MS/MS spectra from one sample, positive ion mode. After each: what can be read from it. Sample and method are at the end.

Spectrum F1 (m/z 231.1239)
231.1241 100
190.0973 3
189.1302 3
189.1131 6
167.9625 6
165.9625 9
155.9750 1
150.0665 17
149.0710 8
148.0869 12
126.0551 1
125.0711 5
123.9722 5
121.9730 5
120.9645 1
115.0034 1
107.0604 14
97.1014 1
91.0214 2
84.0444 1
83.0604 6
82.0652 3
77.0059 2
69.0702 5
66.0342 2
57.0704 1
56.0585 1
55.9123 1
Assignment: Ion C12H15N4O+, likely [M+H]+ of C12H14N4O; structure open. Eluted at 6.5 min.
Candidates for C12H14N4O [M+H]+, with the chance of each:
  Cc1cc(-n2c(C)nc(C)cc2=O)nc(C)n1 (in silico), p=0.06
  Cc1cc(N2N=C(C3CC3)CC2=O)nc(C)n1, p=0.04
  none of these, p=0.90
Peak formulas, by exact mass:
  57.0704 = C4H9+
  66.0342 = C4H4N+
  69.0702 = C5H9+
  82.0652 = C5H8N+
  83.0604 = C4H7N2+
  84.0444 = C4H6NO+
  107.0604 = C6H7N2+
  125.0711 = C6H9N2O+
  148.0869 = C8H10N3+ (C4H5NO lost)
  149.0710 = C8H9N2O+ (C4H6N2 lost)
  150.0665 = C7H8N3O+ (C5H7N lost)
  189.1131 = C10H13N4+ (C2H2O lost)
  190.0973 = C10H12N3O+ (C2H3N lost)
  231.1241 = C12H15N4O+ precursor

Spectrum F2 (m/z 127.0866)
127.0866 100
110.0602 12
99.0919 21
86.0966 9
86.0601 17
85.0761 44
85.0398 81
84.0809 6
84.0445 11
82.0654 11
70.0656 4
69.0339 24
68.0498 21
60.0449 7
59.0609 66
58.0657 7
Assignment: Ion formula C6H11N2O+; adduct and structure open. Eluted at 5.8 min.
Peak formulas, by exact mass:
  58.0657 = C3H8N+ (C3H3NO lost)
  59.0609 = C2H7N2+ (C4H4O lost)
  60.0449 = C2H6NO+ (C4H5N lost)
  68.0498 = C4H6N+ (C2H5NO lost)
  69.0339 = C4H5O+ (C2H6N2 lost)
  70.0656 = C4H8N+ (C2H3NO lost)
  82.0654 = C5H8N+ (CH3NO lost)
  84.0445 = C4H6NO+ (C2H5N lost)
  84.0809 = C5H10N+ (HNCO lost)
  85.0398 = C3H5N2O+ (C3H6 lost)
  85.0761 = C4H9N2+ (C2H2O lost)
  86.0601 = C4H8NO+ (C2H3N lost)
  99.0919 = C5H11N2+ (CO lost)
  110.0602 = C6H8NO+ (NH3 lost)
  127.0866 = C6H11N2O+ precursor

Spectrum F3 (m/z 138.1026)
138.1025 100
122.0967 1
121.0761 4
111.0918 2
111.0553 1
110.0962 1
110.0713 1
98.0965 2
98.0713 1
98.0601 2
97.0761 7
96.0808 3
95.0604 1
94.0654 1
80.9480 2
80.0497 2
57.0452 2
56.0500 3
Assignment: Ion formula C7H12N3+; adduct and structure open. Eluted at 7.7 min.
Peak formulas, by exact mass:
  56.0500 = C3H6N+ (C4H6N2 lost)
  57.0452 = C2H5N2+ (C5H7N lost)
  80.0497 = C5H6N+ (C2H6N2 lost)
  94.0654 = C6H8N+ (CH4N2 lost)
  95.0604 = C5H7N2+ (C2H5N lost)
  96.0808 = C6H10N+ (CH2N2 lost)
  97.0761 = C5H9N2+ (C2H3N lost)
  98.0713 = C4H8N3+ (C3H4 lost)
  98.0965 = C6H12N+ (CN2 lost)
  110.0713 = C5H8N3+ (C2H4 lost)
  111.0918 = C6H11N2+ (HCN lost)
  121.0761 = C7H9N2+ (NH3 lost)
  138.1025 = C7H12N3+ precursor

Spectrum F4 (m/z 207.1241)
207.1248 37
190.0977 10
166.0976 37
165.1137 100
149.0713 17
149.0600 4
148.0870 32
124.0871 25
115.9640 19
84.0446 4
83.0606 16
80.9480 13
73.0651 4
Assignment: Ion formula C10H15N4O+; adduct and structure open. Eluted at 5.8 min.
Peak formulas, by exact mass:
  73.0651 = C4H9O+
  83.0606 = C4H7N2+
  84.0446 = C4H6NO+
  124.0871 = C6H10N3+ (C4H5NO lost)
  148.0870 = C8H10N3+ (C2H5NO lost)
  149.0713 = C8H9N2O+ (C2H6N2 lost)
  165.1137 = C8H13N4+ (C2H2O lost)
  166.0976 = C8H12N3O+ (C2H3N lost)
  190.0977 = C10H12N3O+ (NH3 lost)
  207.1248 = C10H15N4O+ precursor

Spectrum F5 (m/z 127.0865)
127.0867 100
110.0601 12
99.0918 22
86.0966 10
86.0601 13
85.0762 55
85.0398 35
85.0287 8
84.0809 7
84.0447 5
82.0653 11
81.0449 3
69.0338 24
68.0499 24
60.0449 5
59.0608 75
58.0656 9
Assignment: Ion formula C6H11N2O+; adduct and structure open. Eluted at 7.3 min.
Peak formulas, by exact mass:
  58.0656 = C3H8N+ (C3H3NO lost)
  59.0608 = C2H7N2+ (C4H4O lost)
  60.0449 = C2H6NO+ (C4H5N lost)
  68.0499 = C4H6N+ (C2H5NO lost)
  69.0338 = C4H5O+ (C2H6N2 lost)
  81.0449 = C4H5N2+ (C2H6O lost)
  82.0653 = C5H8N+ (CH3NO lost)
  84.0447 = C4H6NO+ (C2H5N lost)
  84.0809 = C5H10N+ (HNCO lost)
  85.0398 = C3H5N2O+ (C3H6 lost)
  85.0762 = C4H9N2+ (C2H2O lost)
  86.0601 = C4H8NO+ (C2H3N lost)
  99.0918 = C5H11N2+ (CO lost)
  110.0601 = C6H8NO+ (NH3 lost)
  127.0867 = C6H11N2O+ precursor

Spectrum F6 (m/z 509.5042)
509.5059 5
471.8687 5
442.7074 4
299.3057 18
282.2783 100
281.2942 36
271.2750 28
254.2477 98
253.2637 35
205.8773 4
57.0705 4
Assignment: Ion C32H65N2O2+, likely [M+H]+ of C32H64N2O2; structure open. Class: Fatty Acyls. Eluted at 7.3 min.
Candidates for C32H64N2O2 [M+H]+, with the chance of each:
  N-[2-(tetradecanoylamino)ethyl]hexadecanamide, CCCCCCCCCCCCCCCC(=O)NCCNC(=O)CCCCCCCCCCCCC, p=0.50
  none of these, p=0.50
Peak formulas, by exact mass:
  57.0705 = C4H9+
  253.2637 = C16H33N2+
  254.2477 = C16H32NO+
  271.2750 = C16H35N2O+
  281.2942 = C18H37N2+
  282.2783 = C18H36NO+
  299.3057 = C18H39N2O+
  509.5059 = C32H65N2O2+ precursor

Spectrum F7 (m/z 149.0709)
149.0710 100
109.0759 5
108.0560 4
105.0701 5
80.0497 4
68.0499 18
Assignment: Ion formula C8H9N2O+; adduct and structure open. Eluted at 6.9 min.
Peak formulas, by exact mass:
  68.0499 = C4H6N+ (C4H3NO lost)
  80.0497 = C5H6N+ (C3H3NO lost)
  149.0710 = C8H9N2O+ precursor

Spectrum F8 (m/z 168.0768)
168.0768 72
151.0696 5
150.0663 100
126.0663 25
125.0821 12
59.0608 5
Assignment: Ion C7H10N3O2+, likely [M+H]+ of C7H9N3O2; structure open. Eluted at 6.5 min.
Candidates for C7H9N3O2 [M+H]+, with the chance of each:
  N-(6-methoxypyrimidin-4-yl)acetamide, COc1cc(NC(C)=O)ncn1, p=0.06
  CC(=O)c1c(N)nc(C)[nH]c1=O (in silico), p=0.04
  N-(2-methyl-6-oxo-1H-pyrimidin-4-yl)acetamide, CC(=O)Nc1cc(=O)[nH]c(C)n1 (in silico), p=0.03
  none of these, p=0.87
Peak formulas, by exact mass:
  59.0608 = C2H7N2+
  126.0663 = C5H8N3O+ (C2H2O lost)
  150.0663 = C7H8N3O+ (H2O lost)
  168.0768 = C7H10N3O2+ precursor

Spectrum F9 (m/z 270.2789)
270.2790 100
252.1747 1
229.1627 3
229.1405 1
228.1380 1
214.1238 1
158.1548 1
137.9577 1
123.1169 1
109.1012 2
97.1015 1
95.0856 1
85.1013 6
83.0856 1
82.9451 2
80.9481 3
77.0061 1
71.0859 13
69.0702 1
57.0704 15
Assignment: Ion formula C17H36NO+; adduct and structure open. Eluted at 5.7 min.
Peak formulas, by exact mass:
  57.0704 = C4H9+
  69.0702 = C5H9+
  71.0859 = C5H11+
  83.0856 = C6H11+
  85.1013 = C6H13+
  95.0856 = C7H11+
  97.1015 = C7H13+
  109.1012 = C8H13+
  123.1169 = C9H15+
  158.1548 = C9H20NO+
  270.2790 = C17H36NO+ precursor

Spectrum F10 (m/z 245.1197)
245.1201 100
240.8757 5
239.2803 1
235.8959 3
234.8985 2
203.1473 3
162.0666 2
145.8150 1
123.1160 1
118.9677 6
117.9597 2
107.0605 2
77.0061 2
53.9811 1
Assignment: Unassigned. Eluted at 6.3 min.

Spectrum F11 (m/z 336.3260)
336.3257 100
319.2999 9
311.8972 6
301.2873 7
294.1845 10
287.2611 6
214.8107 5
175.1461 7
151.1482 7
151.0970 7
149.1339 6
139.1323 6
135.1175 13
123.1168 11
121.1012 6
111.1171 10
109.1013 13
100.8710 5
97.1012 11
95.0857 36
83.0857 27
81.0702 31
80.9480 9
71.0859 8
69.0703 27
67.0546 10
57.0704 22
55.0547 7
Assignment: Ion formula C22H42NO+; adduct and structure open. Eluted at 5.9 min.
Peak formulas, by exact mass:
  55.0547 = C4H7+
  57.0704 = C4H9+
  67.0546 = C5H7+
  69.0703 = C5H9+
  71.0859 = C5H11+
  81.0702 = C6H9+
  83.0857 = C6H11+
  95.0857 = C7H11+
  97.1012 = C7H13+
  109.1013 = C8H13+
  111.1171 = C8H15+
  121.1012 = C9H13+
  123.1168 = C9H15+
  135.1175 = C10H15+
  151.1482 = C11H19+
  319.2999 = C22H39O+ (NH3 lost)
  336.3257 = C22H42NO+ precursor

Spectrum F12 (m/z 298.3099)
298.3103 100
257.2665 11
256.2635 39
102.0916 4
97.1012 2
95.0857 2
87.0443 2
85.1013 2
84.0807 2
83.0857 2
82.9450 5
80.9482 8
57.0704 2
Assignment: Ion C19H40NO+, likely [M+H]+ of C19H39NO; structure open. Class: Fatty Acyls. Eluted at 5.9 min.
Peak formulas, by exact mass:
  57.0704 = C4H9+
  83.0857 = C6H11+
  84.0807 = C5H10N+
  85.1013 = C6H13+
  95.0857 = C7H11+
  97.1012 = C7H13+
  102.0916 = C5H12NO+
  256.2635 = C16H34NO+ (C3H6 lost)
  298.3103 = C19H40NO+ precursor

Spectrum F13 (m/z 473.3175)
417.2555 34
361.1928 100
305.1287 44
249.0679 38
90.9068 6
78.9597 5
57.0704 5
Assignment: Ion C29H46O3P+, likely [M+H]+ of C29H45O3P; structure open. Class: Benzene and substituted derivatives. Eluted at 6.1 min.
Candidates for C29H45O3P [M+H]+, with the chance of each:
  CC(C)(C)c1ccc(OP(C)(=O)Oc2ccc(C(C)(C)C)cc2C(C)(C)C)c(C(C)(C)C)c1, p=0.25
  bis(2,4-ditert-butylphenyl) methyl phosphite, COP(Oc1ccc(C(C)(C)C)cc1C(C)(C)C)Oc1ccc(C(C)(C)C)cc1C(C)(C)C, p=0.14
  Cc1cc(C(C)(C)C)c(OP(O)Oc2ccc(C(C)(C)C)cc2C(C)(C)C)c(C(C)(C)C)c1, p=0.11
  none of these, p=0.50
Peak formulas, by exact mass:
  57.0704 = C4H9+
  249.0679 = C13H14O3P+
  305.1287 = C17H22O3P+
  361.1928 = C21H30O3P+
  417.2555 = C25H38O3P+ (C4H8 lost)

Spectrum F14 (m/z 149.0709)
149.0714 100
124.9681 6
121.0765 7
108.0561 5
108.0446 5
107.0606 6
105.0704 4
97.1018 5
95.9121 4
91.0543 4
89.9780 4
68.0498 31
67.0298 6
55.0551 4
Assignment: Ion formula C8H9N2O+; adduct and structure open. Eluted at 6.3 min.
Peak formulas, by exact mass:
  55.0551 = C4H7+ (C4H2N2O lost)
  67.0298 = C3H3N2+ (C5H6O lost)
  68.0498 = C4H6N+ (C4H3NO lost)
  91.0543 = C7H7+ (CH2N2O lost)
  107.0606 = C6H7N2+ (C2H2O lost)
  108.0446 = C6H6NO+ (C2H3N lost)
  108.0561 = C7H8O+•
  121.0765 = C7H9N2+ (CO lost)
  149.0714 = C8H9N2O+ precursor

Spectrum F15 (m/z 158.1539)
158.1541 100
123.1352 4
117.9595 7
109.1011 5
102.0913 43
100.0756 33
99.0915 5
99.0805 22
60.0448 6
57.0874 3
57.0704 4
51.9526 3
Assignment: Ion C9H20NO+, likely [M+H]+ of C9H19NO; structure open. Eluted at 6.7 min.
Candidates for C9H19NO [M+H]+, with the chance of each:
  N,N-dibutylformamide, CCCCN(C=O)CCCC, p=0.08
  N-heptylacetamide, CCCCCCCNC(C)=O, p=0.05
  3-methyl-N-propylpentanamide, CCCNC(=O)CC(C)CC, p=0.05
  none of these, p=0.82
Peak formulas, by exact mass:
  57.0704 = C4H9+
  60.0448 = C2H6NO+ (C7H14 lost)
  99.0805 = C6H11O+ (C3H9N lost)
  100.0756 = C5H10NO+ (C4H10 lost)
  102.0913 = C5H12NO+ (C4H8 lost)
  109.1011 = C8H13+ (CH7NO lost)
  158.1541 = C9H20NO+ precursor

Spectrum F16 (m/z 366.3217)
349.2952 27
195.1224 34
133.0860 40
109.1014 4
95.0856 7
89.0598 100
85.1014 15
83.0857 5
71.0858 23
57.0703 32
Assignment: Ion C19H44NO5+, likely [M+NH4]+ of C19H40O5; structure open. Class: Organooxygen compounds. Eluted at 6.1 min.
Candidates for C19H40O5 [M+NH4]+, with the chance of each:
  2-[2-[2-(2-undecoxyethoxy)ethoxy]ethoxy]ethanol, CCCCCCCCCCCOCCOCCOCCOCCO, p=0.50
  2-[2-[2-[2-(9-methyldecoxy)ethoxy]ethoxy]ethoxy]ethanol, CC(C)CCCCCCCCOCCOCCOCCOCCO, p=0.04
  none of these, p=0.46
Peak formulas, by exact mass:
  57.0703 = C4H9+
  71.0858 = C5H11+
  83.0857 = C6H11+
  85.1014 = C6H13+
  95.0856 = C7H11+
  109.1014 = C8H13+
  195.1224 = C8H19O5+
  349.2952 = C19H41O5+ (NH3 lost)

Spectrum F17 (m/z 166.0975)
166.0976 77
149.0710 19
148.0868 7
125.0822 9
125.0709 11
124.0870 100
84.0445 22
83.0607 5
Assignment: Ion formula C8H12N3O+; adduct and structure open. Eluted at 6.1 min.
Peak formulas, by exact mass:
  83.0607 = C4H7N2+ (C4H5NO lost)
  84.0445 = C4H6NO+ (C4H6N2 lost)
  124.0870 = C6H10N3+ (C2H2O lost)
  125.0709 = C6H9N2O+ (C2H3N lost)
  148.0868 = C8H10N3+ (H2O lost)
  149.0710 = C8H9N2O+ (NH3 lost)
  166.0976 = C8H12N3O+ precursor

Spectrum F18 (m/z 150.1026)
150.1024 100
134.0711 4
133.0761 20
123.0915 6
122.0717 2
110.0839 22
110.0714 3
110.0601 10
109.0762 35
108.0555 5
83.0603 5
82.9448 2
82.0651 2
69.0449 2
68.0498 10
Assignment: Ion formula C8H12N3+; adduct and structure open. Eluted at 7.2 min.
Peak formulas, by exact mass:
  68.0498 = C4H6N+ (C4H6N2 lost)
  69.0449 = C3H5N2+ (C5H7N lost)
  82.0651 = C5H8N+ (C3H4N2 lost)
  83.0603 = C4H7N2+ (C4H5N lost)
  108.0555 = C5H6N3+ (C3H6 lost)
  109.0762 = C6H9N2+ (C2H3N lost)
  110.0714 = C5H8N3+ (C3H4 lost)
  122.0717 = C6H8N3+ (C2H4 lost)
  123.0915 = C7H11N2+ (HCN lost)
  133.0761 = C8H9N2+ (NH3 lost)
  134.0711 = C7H8N3+ (CH4 lost)
  150.1024 = C8H12N3+ precursor

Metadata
Source given for the study: environmental samples
MS platform: Q Exactive
Preparation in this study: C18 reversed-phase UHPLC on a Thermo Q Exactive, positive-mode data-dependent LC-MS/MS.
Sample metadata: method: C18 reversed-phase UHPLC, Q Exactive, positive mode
Title: EMP 500 Metabolomics
